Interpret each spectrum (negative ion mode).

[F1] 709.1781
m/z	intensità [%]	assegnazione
57.0346	16	C3H5O-
59.0139	5	C2H3O2-
83.0140	5	C4H3O2-
85.0296	100	C4H5O2-
111.0089	8	C5H3O3-
119.0504	41	C8H7O-
129.0196	42	C5H5O4-
147.0302	19	C5H7O5-
163.0403	75	C9H7O3-
173.0095	14	C6H5O6-
191.0200	46	C6H7O7-
337.0564	11	C15H13O9-
353.1037	9	C20H17O6-
501.1418	8	C25H25O11-
Identity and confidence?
Ion C35H33O16-, likely [M-H]- of C35H34O16; structure open. CE 27.5.

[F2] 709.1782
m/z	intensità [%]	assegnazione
57.0345	13	C3H5O-
59.0139	8	C2H3O2-
71.0139	5	C3H3O2-
85.0296	100	C4H5O2-
119.0504	9	C8H7O-
129.0196	13	C5H5O4-
147.0302	12	C5H7O5-
163.0403	12	C9H7O3-
191.0199	82	C6H7O7-
337.0565	5	C15H13O9-
353.1033	4	C20H17O6-
What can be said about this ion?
Ion C35H33O16-, likely [M-H]- of C35H34O16; structure open. CE 27.5.

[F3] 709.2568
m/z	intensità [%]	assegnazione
59.0139	36	C2H3O2-
71.0139	26	C3H3O2-
72.9931	6	C2HO3-
73.0295	15	C3H5O2-
75.0088	16	C2H3O3-
83.0139	5	C4H3O2-
85.0296	21	C4H5O2-
87.0089	7	C3H3O3-
89.0246	9	C3H5O3-
95.0139	4	C5H3O2-
96.9602	5
99.0088	9	C4H3O3-
101.0245	12	C4H5O3-
113.0246	19	C5H5O3-
249.0614	11	C9H13O8-
267.0725	7	C9H15O9-
665.2667	100	C29H45O17- loss of CO2
666.2706	18
What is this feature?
The ion is C30H45O19-. CE 27.5.

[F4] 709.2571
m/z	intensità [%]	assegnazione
59.0139	29	C2H3O2-
71.0139	25	C3H3O2-
72.9932	5	C2HO3-
75.0088	11	C2H3O3-
85.0296	30	C4H5O2-
87.0088	9	C3H3O3-
89.0245	9	C3H5O3-
95.0139	5	C5H3O2-
99.0089	7	C4H3O3-
113.0247	36	C5H5O3-
249.0615	7	C9H13O8-
267.0723	100	C9H15O9-
291.0725	7	C11H15O9-
335.0623	20	C12H15O11-
709.2563	17	C30H45O19- (precursor)
What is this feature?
Formula only (level 4): ion C30H45O19-; adduct uncertain. CE 27.5.

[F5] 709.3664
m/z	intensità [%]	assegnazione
57.0345	8	C3H5O-
59.0139	100	C2H3O2-
61.9883	13
71.0139	81	C3H3O2-
72.9931	8	C2HO3-
73.0296	22	C3H5O2-
83.0139	16	C4H3O2-
85.0296	50	C4H5O2-
87.0090	11	C3H3O3-
89.0245	28	C3H5O3-
95.0138	9	C5H3O2-
96.9601	8
99.0089	7	C4H3O3-
101.0246	52	C4H5O3-
111.0088	8	C5H3O3-
113.0247	38	C5H5O3-
119.0349	10	C4H7O4-
125.0246	12	C6H5O3-
143.0352	10	C6H7O4-
161.0454	10	C6H9O5-
209.1187	11	C12H17O3-
223.1699	7	C14H23O2-
227.1283	7	C12H19O4-
311.2234	29	C18H31O4-
415.1441	6
461.3139	7	C24H45O8-
487.3271	9	C26H47O8-
505.3380	8	C26H49O9-
605.3547	72	C30H53O12-
606.3547	15
623.3647	52	C30H55O13- loss of C3H2O3
624.3694	11
649.3806	66
650.3851	11
665.3715	7
667.3915	40
What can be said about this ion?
Ion formula probably C33H57O16-. CE 27.5.

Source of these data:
Study organism: Rhynchosia volubilis
Acquired on: Q Exactive
Data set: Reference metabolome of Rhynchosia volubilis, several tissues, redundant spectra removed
